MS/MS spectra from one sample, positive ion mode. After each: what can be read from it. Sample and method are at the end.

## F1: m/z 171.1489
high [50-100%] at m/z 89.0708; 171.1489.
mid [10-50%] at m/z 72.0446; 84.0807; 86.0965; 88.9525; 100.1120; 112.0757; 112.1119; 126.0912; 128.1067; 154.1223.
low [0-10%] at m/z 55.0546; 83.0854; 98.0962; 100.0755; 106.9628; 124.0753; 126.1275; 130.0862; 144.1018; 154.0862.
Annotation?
Ion C9H19N2O+, likely [M+H]+ of C9H18N2O; structure open. Confidence 0.91. Elutes at 7.8 min.
Peak assignments: 55.0546 C4H7+; 72.0446 C3H6NO+ (loss of C6H13N); 83.0854 C6H11+ (loss of C3H8N2O); 84.0807 C5H10N+ (loss of C4H9NO); 86.0965 C5H12N+ (loss of C4H7NO); 89.0708 C3H9N2O+ (loss of C6H10); 98.0962 C6H12N+ (loss of C3H7NO); 100.0755 C5H10NO+ (loss of C4H9N); 100.1120 C6H14N+ (loss of C3H5NO); 112.0757 C6H10NO+ (loss of C3H9N); 112.1119 C7H14N+ (loss of C2H5NO); 126.0912 C7H12NO+ (loss of C2H7N); 126.1275 C8H16N+ (loss of CH3NO); 128.1067 C7H14NO+ (loss of C2H5N); 154.1223 C9H16NO+ (loss of NH3); 171.1489 C9H19N2O+ precursor
Candidates for C9H18N2O [M+H]+, with the chance of each: 3-(cyclohexylamino)propanamide, NC(=O)CCNC1CCCCC1: 0.27; none of these: 0.73

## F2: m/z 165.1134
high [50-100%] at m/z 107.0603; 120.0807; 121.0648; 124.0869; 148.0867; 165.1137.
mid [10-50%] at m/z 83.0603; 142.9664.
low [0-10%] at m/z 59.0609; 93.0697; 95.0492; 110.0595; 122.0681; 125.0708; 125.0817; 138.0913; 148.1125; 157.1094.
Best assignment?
Ion formula C8H13N4+; adduct and structure open. Confidence 1.00. Elutes at 8.5 min.
Peak assignments: 83.0603 C4H7N2+ (loss of C4H6N2); 107.0603 C6H7N2+ (loss of C2H6N2); 124.0869 C6H10N3+ (loss of C2H3N); 125.0817 C5H9N4+ (loss of C3H4); 148.0867 C8H10N3+ (loss of NH3); 165.1137 C8H13N4+ precursor

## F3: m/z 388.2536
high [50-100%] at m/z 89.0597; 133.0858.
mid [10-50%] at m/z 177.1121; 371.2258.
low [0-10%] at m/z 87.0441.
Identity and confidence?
C16H34O9, seen as [M+NH4]+; assigned to Octaethylene glycol, OCCOCCOCCOCCOCCOCCOCCOCCO. Confidence 0.90. Elutes at 6.7 min.
Peak assignments: 87.0441 C4H7O2+; 89.0597 C4H9O2+ from *CCOCCO; 133.0858 C6H13O3+ from *CCOCCOCCO; 177.1121 C8H17O4+ from *CCOCCOCCOCCO; 371.2258 C16H35O9+ (loss of NH3)
Candidates for C16H34O9 [M+NH4]+, with the chance of each: Octaethylene glycol, OCCOCCOCCOCCOCCOCCOCCOCCO: 0.90; none of these: 0.10

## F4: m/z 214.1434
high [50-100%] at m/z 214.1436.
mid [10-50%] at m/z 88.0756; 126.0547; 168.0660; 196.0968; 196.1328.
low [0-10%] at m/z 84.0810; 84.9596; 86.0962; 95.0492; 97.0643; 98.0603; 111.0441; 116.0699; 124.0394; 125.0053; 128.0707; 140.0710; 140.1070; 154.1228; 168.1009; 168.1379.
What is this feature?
Ion formula C11H20NO3+; adduct and structure open. Confidence 0.99. Elutes at 7.3 min.
Peak assignments: 84.0810 C5H10N+; 86.0962 C5H12N+; 88.0756 C4H10NO+; 95.0492 C6H7O+; 97.0643 C6H9O+; 98.0603 C5H8NO+; 111.0441 C6H7O2+; 116.0699 C5H10NO2+ (loss of C6H10O); 126.0547 C6H8NO2+ (loss of C5H12O); 128.0707 C6H10NO2+ (loss of C5H10O); 140.0710 C7H10NO2+ (loss of C4H10O); 140.1070 C8H14NO+ (loss of C3H6O2); 154.1228 C9H16NO+ (loss of C2H4O2); 168.1379 C10H18NO+ (loss of CH2O2); 196.1328 C11H18NO2+ (loss of H2O); 214.1436 C11H20NO3+ precursor

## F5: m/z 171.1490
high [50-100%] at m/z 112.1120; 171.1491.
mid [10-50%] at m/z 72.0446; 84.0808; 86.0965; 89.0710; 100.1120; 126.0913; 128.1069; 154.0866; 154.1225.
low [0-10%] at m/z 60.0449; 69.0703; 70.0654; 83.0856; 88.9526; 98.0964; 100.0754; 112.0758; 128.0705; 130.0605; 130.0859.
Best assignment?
Ion C9H19N2O+, likely [M+H]+ of C9H18N2O; structure open. Confidence 0.80. Elutes at 8.3 min.
Peak assignments: 60.0449 C2H6NO+; 69.0703 C5H9+; 70.0654 C4H8N+; 72.0446 C3H6NO+ (loss of C6H13N); 83.0856 C6H11+ (loss of C3H8N2O); 84.0808 C5H10N+ (loss of C4H9NO); 86.0965 C5H12N+ (loss of C4H7NO); 89.0710 C3H9N2O+ (loss of C6H10); 98.0964 C6H12N+ (loss of C3H7NO); 100.0754 C5H10NO+ (loss of C4H9N); 100.1120 C6H14N+ (loss of C3H5NO); 112.0758 C6H10NO+ (loss of C3H9N); 112.1120 C7H14N+ (loss of C2H5NO); 126.0913 C7H12NO+ (loss of C2H7N); 128.1069 C7H14NO+ (loss of C2H5N); 154.1225 C9H16NO+ (loss of NH3); 171.1491 C9H19N2O+ precursor

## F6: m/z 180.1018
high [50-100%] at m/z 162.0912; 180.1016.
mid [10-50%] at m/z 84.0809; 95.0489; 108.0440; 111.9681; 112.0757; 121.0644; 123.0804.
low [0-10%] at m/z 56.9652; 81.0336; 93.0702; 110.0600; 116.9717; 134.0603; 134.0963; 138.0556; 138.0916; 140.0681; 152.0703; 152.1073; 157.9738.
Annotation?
Ion formula C10H14NO2+; adduct and structure open. Confidence 0.99. Elutes at 8.4 min.
Peak assignments: 81.0336 C5H5O+ (loss of C5H9NO); 84.0809 C5H10N+ (loss of C5H4O2); 93.0702 C7H9+ (loss of C3H5NO2); 95.0489 C6H7O+ (loss of C4H7NO); 108.0440 C6H6NO+ (loss of C4H8O); 110.0600 C6H8NO+ (loss of C4H6O); 112.0757 C6H10NO+ (loss of C4H4O); 121.0644 C8H9O+ (loss of C2H5NO); 123.0804 C8H11O+ (loss of C2H3NO); 134.0603 C8H8NO+ (loss of C2H6O); 134.0963 C9H12N+ (loss of CH2O2); 138.0556 C7H8NO2+ (loss of C3H6); 138.0916 C8H12NO+ (loss of C2H2O); 152.0703 C8H10NO2+ (loss of C2H4); 152.1073 C9H14NO+ (loss of CO); 162.0912 C10H12NO+ (loss of H2O); 180.1016 C10H14NO2+ precursor

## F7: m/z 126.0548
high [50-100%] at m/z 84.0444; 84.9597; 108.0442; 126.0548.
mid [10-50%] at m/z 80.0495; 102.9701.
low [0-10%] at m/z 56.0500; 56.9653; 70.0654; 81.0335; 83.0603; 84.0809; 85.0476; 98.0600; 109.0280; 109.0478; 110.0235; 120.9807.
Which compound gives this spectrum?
Ion C6H8NO2+, likely [M+H]+ of C6H7NO2; structure open. Likely class: Phenols. Confidence 0.92. Elutes at 8.0 min.
Peak assignments: 80.0495 C5H6N+ (loss of CH2O2); 81.0335 C5H5O+ (loss of CH3NO); 84.0444 C4H6NO+ (loss of C2H2O); 98.0600 C5H8NO+ (loss of CO); 108.0442 C6H6NO+ (loss of H2O); 109.0280 C6H5O2+ (loss of NH3); 110.0235 C5H4NO2+ (loss of CH4); 126.0548 C6H8NO2+ precursor
Candidates for C6H7NO2 [M+H]+, with the chance of each: 4-aminobenzene-1,3-diol, Nc1ccc(O)cc1O: 0.12; 4-Aminocatechol, Nc1ccc(O)c(O)c1: 0.12; 3-aminobenzene-1,2-diol, Nc1cccc(O)c1O: 0.07; 2-aminobenzene-1,3-diol, Nc1c(O)cccc1O: 0.05; aminohydroquinone, Nc1cc(O)ccc1O: 0.04; none of these: 0.60

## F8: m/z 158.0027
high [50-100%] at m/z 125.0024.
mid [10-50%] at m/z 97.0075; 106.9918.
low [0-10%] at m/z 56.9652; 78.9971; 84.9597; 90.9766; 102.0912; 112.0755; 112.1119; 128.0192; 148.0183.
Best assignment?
No annotation. Elutes at 5.1 min.

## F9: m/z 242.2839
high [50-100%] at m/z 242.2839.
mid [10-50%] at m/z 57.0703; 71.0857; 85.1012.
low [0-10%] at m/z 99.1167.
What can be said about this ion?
Ion formula C16H36N+; adduct and structure open. Confidence 1.00. Elutes at 7.5 min.
Peak assignments: 57.0703 C4H9+; 71.0857 C5H11+; 85.1012 C6H13+; 242.2839 C16H36N+ precursor

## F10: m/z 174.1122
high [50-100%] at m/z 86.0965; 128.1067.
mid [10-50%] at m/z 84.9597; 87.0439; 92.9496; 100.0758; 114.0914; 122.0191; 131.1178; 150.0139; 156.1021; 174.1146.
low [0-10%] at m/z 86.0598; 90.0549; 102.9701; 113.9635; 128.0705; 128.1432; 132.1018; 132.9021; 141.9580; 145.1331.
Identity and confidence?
Ion C8H16NO3+, likely [M+H]+ of C8H15NO3; structure open. Confidence 0.99. Elutes at 7.1 min.
Peak assignments: 86.0598 C4H8NO+ (loss of C4H8O2); 86.0965 C5H12N+ (loss of C3H4O3); 87.0439 C4H7O2+ (loss of C4H9NO); 90.0549 C3H8NO2+ (loss of C5H8O); 100.0758 C5H10NO+ (loss of C3H6O2); 114.0914 C6H12NO+ (loss of C2H4O2); 128.0705 C6H10NO2+ (loss of C2H6O); 128.1067 C7H14NO+ (loss of CH2O2); 132.1018 C6H14NO2+ (loss of C2H2O); 156.1021 C8H14NO2+ (loss of H2O)
Candidates for C8H15NO3 [M+H]+, with the chance of each: N-acetyl-l-leucine, CC(=O)NC(CC(C)C)C(=O)O: 0.21; N-Acetyl-allo-isoleucine, CCC(C)C(NC(C)=O)C(=O)O: 0.04; none of these: 0.75

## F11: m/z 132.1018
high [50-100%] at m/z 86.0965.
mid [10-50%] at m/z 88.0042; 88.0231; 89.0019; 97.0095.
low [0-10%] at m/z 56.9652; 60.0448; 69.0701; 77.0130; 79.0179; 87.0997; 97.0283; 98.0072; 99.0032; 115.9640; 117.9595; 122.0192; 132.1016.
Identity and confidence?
Ion C6H14NO2+, likely [M+H]+ of C6H13NO2; structure open. Confidence 0.97. Elutes at 6.5 min.
Peak assignments: 60.0448 C2H6NO+ (loss of C4H8O); 69.0701 C5H9+ (loss of CH5NO2); 86.0965 C5H12N+ (loss of CH2O2); 132.1016 C6H14NO2+ precursor
Candidates for C6H13NO2 [M+H]+, with the chance of each: Leucine, CC(C)CC(N)C(=O)O: 0.49; Isoleucine, CCC(C)C(N)C(=O)O: 0.08; Norleucine, CCCCC(N)C(=O)O: 0.03; none of these: 0.40

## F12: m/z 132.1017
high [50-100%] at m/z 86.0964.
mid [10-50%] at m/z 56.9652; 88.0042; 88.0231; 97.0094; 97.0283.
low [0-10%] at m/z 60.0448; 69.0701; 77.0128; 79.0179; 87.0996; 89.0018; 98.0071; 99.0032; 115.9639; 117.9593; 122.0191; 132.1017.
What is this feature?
Ion C6H14NO2+, likely [M+H]+ of C6H13NO2; structure open. Likely class: Carboxylic acids and derivatives. Confidence 0.98. Elutes at 6.0 min.
Peak assignments: 60.0448 C2H6NO+ (loss of C4H8O); 69.0701 C5H9+ (loss of CH5NO2); 86.0964 C5H12N+ (loss of CH2O2); 132.1017 C6H14NO2+ precursor
Candidates for C6H13NO2 [M+H]+, with the chance of each: Leucine, CC(C)CC(N)C(=O)O: 0.50; Isoleucine, CCC(C)C(N)C(=O)O: 0.08; Norleucine, CCCCC(N)C(=O)O: 0.03; none of these: 0.39

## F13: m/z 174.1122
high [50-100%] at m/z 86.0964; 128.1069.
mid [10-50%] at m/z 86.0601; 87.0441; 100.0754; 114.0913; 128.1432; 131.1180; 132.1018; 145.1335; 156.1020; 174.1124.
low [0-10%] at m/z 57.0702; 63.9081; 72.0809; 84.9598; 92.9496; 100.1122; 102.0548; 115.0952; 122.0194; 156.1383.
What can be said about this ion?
Ion C8H16NO3+, likely [M+H]+ of C8H15NO3; structure open. Confidence 0.98. Elutes at 7.6 min.
Peak assignments: 57.0702 C4H9+; 72.0809 C4H10N+; 86.0601 C4H8NO+ (loss of C4H8O2); 86.0964 C5H12N+ (loss of C3H4O3); 87.0441 C4H7O2+ (loss of C4H9NO); 100.0754 C5H10NO+ (loss of C3H6O2); 100.1122 C6H14N+ (loss of C2H2O3); 102.0548 C4H8NO2+ (loss of C4H8O); 114.0913 C6H12NO+ (loss of C2H4O2); 128.1069 C7H14NO+ (loss of CH2O2); 132.1018 C6H14NO2+ (loss of C2H2O); 156.1020 C8H14NO2+ (loss of H2O); 174.1124 C8H16NO3+ precursor
Candidates for C8H15NO3 [M+H]+, with the chance of each: N-acetyl-l-leucine, CC(=O)NC(CC(C)C)C(=O)O: 0.30; N-Acetyl-allo-isoleucine, CCC(C)C(NC(C)=O)C(=O)O: 0.07; N-acetyl-d-norleucine, CCCCC(NC(C)=O)C(=O)O: 0.04; none of these: 0.59

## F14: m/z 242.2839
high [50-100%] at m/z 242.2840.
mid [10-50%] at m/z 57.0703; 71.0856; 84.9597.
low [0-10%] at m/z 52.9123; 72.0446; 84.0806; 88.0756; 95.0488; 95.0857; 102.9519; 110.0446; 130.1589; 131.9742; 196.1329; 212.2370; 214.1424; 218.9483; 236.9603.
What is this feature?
Ion formula C16H36N+; adduct and structure open. Confidence 1.00. Elutes at 5.8 min.
Peak assignments: 57.0703 C4H9+; 71.0856 C5H11+; 130.1589 C8H20N+; 212.2370 C14H30N+ (loss of C2H6); 242.2840 C16H36N+ precursor

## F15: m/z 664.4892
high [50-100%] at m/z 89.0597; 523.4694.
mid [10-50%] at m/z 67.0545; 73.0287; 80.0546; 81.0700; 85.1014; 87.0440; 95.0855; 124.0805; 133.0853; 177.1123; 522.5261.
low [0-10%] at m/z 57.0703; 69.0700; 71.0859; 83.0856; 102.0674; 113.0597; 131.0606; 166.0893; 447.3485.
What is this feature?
[M+H]+ of PE 30:0, C35H70NO8P (rule-based lipid annotation). Sum composition; the individual chains are not resolved. Elutes at 5.9 min.
Peak assignments: 57.0703 C4H9+; 67.0545 C5H7+; 69.0700 C5H9+; 71.0859 C5H11+; 73.0287 C3H5O2+; 81.0700 C6H9+; 83.0856 C6H11+; 85.1014 C6H13+; 87.0440 C4H7O2+; 95.0855 C7H11+; 113.0597 C6H9O2+; 522.5261 C34H68NO2+; 523.4694 C33H63O4+

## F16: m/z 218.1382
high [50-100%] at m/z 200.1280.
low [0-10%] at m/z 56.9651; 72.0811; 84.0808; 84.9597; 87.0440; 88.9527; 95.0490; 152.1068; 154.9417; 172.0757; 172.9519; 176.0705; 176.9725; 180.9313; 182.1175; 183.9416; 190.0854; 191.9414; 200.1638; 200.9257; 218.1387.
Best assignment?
Ion formula C10H20NO4+; adduct and structure open. Confidence 1.00. Elutes at 5.3 min.
Peak assignments: 200.1280 C10H18NO3+ (loss of H2O); 218.1387 C10H20NO4+ precursor

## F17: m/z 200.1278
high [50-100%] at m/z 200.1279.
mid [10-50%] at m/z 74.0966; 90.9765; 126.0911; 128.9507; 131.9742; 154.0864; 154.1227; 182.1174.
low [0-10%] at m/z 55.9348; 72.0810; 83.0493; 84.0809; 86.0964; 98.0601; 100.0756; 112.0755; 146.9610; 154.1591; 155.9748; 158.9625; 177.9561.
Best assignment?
Ion formula C10H18NO3+; adduct and structure open. Confidence 0.99. Elutes at 7.2 min.
Peak assignments: 72.0810 C4H10N+; 74.0966 C4H12N+; 83.0493 C5H7O+; 84.0809 C5H10N+; 86.0964 C5H12N+; 98.0601 C5H8NO+; 100.0756 C5H10NO+; 112.0755 C6H10NO+ (loss of C4H8O2); 126.0911 C7H12NO+ (loss of C3H6O2); 154.0864 C8H12NO2+ (loss of C2H6O); 154.1227 C9H16NO+ (loss of CH2O2); 182.1174 C10H16NO2+ (loss of H2O); 200.1279 C10H18NO3+ precursor

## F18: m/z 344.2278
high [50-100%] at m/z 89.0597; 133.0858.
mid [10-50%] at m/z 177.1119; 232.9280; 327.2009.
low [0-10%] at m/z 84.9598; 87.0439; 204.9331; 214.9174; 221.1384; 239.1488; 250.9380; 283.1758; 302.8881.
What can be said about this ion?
C14H30O8, seen as [M+NH4]+; assigned to heptaethylene glycol, OCCOCCOCCOCCOCCOCCOCCO. Likely class: Organooxygen compounds. Confidence 0.95. Elutes at 5.4 min.
Peak assignments: 89.0597 C4H9O2+ from *CCOCCO; 133.0858 C6H13O3+ from *CCOCCOCCO; 177.1119 C8H17O4+ from *CCOCCOCCOCCO; 327.2009 C14H31O8+ (loss of NH3)
Candidates for C14H30O8 [M+NH4]+, with the chance of each: heptaethylene glycol, OCCOCCOCCOCCOCCOCCOCCO: 0.95; none of these: 0.05

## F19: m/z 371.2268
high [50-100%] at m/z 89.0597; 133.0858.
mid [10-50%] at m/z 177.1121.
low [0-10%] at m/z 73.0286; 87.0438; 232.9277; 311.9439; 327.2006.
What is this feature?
C16H34O9, seen as [M+H]+; assigned to Octaethylene glycol, OCCOCCOCCOCCOCCOCCOCCOCCO. Confidence 0.91. Elutes at 5.1 min.
Peak assignments: 73.0286 C3H5O2+; 89.0597 C4H9O2+ from *CCOCCO; 133.0858 C6H13O3+ from *CCOCCOCCO; 177.1121 C8H17O4+ from *CCOCCOCCOCCO
Candidates for C16H34O9 [M+H]+, with the chance of each: Octaethylene glycol, OCCOCCOCCOCCOCCOCCOCCOCCO: 0.91; none of these: 0.09

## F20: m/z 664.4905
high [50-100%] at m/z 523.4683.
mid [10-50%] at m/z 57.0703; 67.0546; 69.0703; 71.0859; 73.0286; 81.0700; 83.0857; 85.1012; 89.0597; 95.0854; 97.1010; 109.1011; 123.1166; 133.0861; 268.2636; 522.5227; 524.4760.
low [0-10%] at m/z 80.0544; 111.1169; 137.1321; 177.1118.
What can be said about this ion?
[M+H]+ of PE 30:0, C35H70NO8P (rule-based lipid annotation). Elutes at 6.4 min.
Peak assignments: 57.0703 C4H9+; 67.0546 C5H7+; 69.0703 C5H9+; 71.0859 C5H11+; 73.0286 C3H5O2+; 81.0700 C6H9+; 83.0857 C6H11+; 85.1012 C6H13+; 95.0854 C7H11+; 97.1010 C7H13+; 109.1011 C8H13+; 111.1169 C8H15+; 123.1166 C9H15+; 137.1321 C10H17+; 268.2636 C17H34NO+; 522.5227 C34H68NO2+

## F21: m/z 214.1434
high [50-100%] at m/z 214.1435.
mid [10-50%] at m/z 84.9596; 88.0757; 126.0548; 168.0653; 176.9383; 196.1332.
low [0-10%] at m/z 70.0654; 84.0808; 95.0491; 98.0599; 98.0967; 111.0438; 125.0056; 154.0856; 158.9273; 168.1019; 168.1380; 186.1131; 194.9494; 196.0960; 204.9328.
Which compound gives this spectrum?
Ion formula C11H20NO3+; adduct and structure open. Confidence 0.99. Elutes at 6.8 min.
Peak assignments: 70.0654 C4H8N+; 84.0808 C5H10N+; 88.0757 C4H10NO+; 95.0491 C6H7O+; 98.0599 C5H8NO+; 98.0967 C6H12N+; 111.0438 C6H7O2+; 126.0548 C6H8NO2+ (loss of C5H12O); 154.0856 C8H12NO2+ (loss of C3H8O); 168.1019 C9H14NO2+ (loss of C2H6O); 168.1380 C10H18NO+ (loss of CH2O2); 186.1131 C9H16NO3+ (loss of C2H4); 196.1332 C11H18NO2+ (loss of H2O); 214.1435 C11H20NO3+ precursor

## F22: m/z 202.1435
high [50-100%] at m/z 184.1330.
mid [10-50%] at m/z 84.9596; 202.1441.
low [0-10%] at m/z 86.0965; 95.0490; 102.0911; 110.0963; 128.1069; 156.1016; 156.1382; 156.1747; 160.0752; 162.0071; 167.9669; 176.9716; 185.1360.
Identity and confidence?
Ion formula C10H20NO3+; adduct and structure open. Confidence 0.99. Elutes at 5.4 min.
Peak assignments: 86.0965 C5H12N+; 95.0490 C6H7O+; 184.1330 C10H18NO2+ (loss of H2O); 202.1441 C10H20NO3+ precursor

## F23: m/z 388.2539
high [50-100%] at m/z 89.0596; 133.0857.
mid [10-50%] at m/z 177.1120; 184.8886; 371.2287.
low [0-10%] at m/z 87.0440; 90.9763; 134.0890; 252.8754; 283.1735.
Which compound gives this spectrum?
C16H34O9, seen as [M+NH4]+; assigned to Octaethylene glycol, OCCOCCOCCOCCOCCOCCOCCOCCO. Likely class: Organooxygen compounds. Confidence 0.91. Elutes at 7.2 min.
Peak assignments: 87.0440 C4H7O2+; 89.0596 C4H9O2+ from *CCOCCO; 133.0857 C6H13O3+ from *CCOCCOCCO; 177.1120 C8H17O4+ from *CCOCCOCCOCCO; 371.2287 C16H35O9+ (loss of NH3)
Candidates for C16H34O9 [M+NH4]+, with the chance of each: Octaethylene glycol, OCCOCCOCCOCCOCCOCCOCCOCCO: 0.91; none of these: 0.09

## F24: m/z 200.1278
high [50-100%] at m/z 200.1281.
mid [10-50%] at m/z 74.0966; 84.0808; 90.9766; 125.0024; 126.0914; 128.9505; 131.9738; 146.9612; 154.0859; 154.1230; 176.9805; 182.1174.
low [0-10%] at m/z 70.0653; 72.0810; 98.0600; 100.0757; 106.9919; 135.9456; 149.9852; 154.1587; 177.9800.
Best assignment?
Ion formula C10H18NO3+; adduct and structure open. Confidence 0.99. Elutes at 6.7 min.
Peak assignments: 70.0653 C4H8N+; 72.0810 C4H10N+; 74.0966 C4H12N+; 84.0808 C5H10N+; 98.0600 C5H8NO+; 100.0757 C5H10NO+; 126.0914 C7H12NO+ (loss of C3H6O2); 154.0859 C8H12NO2+ (loss of C2H6O); 154.1230 C9H16NO+ (loss of CH2O2); 182.1174 C10H16NO2+ (loss of H2O); 200.1281 C10H18NO3+ precursor

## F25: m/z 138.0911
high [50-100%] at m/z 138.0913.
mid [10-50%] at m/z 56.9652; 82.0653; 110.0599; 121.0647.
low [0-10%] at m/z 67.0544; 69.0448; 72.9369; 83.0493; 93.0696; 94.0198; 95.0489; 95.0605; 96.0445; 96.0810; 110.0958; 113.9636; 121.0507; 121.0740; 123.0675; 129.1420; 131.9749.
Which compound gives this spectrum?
Ion formula C8H12NO+; adduct and structure open. Confidence 1.00. Elutes at 8.4 min.
Peak assignments: 67.0544 C5H7+ (loss of C3H5NO); 82.0653 C5H8N+ (loss of C3H4O); 83.0493 C5H7O+ (loss of C3H5N); 93.0696 C7H9+ (loss of CH3NO); 95.0489 C6H7O+ (loss of C2H5N); 96.0445 C5H6NO+ (loss of C3H6); 96.0810 C6H10N+ (loss of C2H2O); 110.0599 C6H8NO+ (loss of C2H4); 110.0958 C7H12N+ (loss of CO); 121.0647 C8H9O+ (loss of NH3); 138.0913 C8H12NO+ precursor
Candidates for C8H11NO [M+H]+, with the chance of each: Tyramine, NCCc1ccc(O)cc1: 0.10; 4-(1-Aminoethyl)phenol, CC(N)c1ccc(O)cc1: 0.08; 4-Methoxybenzylamine, COc1ccc(CN)cc1: 0.03; none of these: 0.79

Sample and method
Acquired on: Q Exactive
Study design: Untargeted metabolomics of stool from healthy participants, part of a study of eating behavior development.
Run type: blank
Method: C18 RP-UHPLC, Q Exactive, positive mode
Dataset: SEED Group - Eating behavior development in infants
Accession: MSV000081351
